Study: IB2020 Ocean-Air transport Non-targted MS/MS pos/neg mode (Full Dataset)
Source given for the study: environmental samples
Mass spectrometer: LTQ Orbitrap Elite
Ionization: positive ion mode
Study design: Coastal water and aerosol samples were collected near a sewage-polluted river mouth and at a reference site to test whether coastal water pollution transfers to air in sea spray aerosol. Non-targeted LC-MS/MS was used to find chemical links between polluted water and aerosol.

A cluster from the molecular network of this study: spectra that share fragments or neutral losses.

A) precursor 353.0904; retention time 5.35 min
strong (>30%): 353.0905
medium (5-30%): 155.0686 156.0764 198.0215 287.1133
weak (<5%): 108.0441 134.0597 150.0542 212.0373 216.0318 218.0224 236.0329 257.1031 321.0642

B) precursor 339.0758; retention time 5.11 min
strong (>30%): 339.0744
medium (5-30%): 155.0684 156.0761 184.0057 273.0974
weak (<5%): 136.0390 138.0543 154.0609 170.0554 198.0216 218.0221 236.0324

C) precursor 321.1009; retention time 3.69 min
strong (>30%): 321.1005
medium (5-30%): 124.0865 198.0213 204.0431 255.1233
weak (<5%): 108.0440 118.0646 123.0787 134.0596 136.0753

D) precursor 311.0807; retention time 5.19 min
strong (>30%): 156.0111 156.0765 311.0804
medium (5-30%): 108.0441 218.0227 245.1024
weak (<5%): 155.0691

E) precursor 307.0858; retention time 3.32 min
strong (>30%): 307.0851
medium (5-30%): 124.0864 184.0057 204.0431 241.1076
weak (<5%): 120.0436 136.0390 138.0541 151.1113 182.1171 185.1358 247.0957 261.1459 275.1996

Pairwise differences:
C - E: 14.0150 (+CH2)
A - C: 31.9895 (+O2)
A - B: 14.0146 (+CH2)
A - D: 42.0097 (+C2H2O)

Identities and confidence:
C: N4-Acetylsulfamethazine, C14H16N4O3S, [M+H]+, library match (level 2). SMILES C(C)(O)=Nc1ccc(S(=O)(=O)Nc2nc(C)cc(C)n2)cc1
E: analog of C with -CH2: C13H14N4O3S as [M+H]+ (level 3). Reads as one CH2 fewer (demethylated form or lower homolog).
A: [M+H]+, C14H16N4O5S, c1(S(=O)(=O)Nc2nc(OC)cc(OC)n2)ccc(NC(C)=O)cc1, N4-Acetylsulfadimethoxine [level 2]
B: C13H15N4O5S+; most likely C13H14N4O5S as [M+H]+. No structure assigned.
D: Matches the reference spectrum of Sulfadimethoxine. Formula C12H14N4O4S, ion [M+H]+, structure COc1cc(NS(=O)(=O)c2ccc(N)cc2)nc(OC)n1.
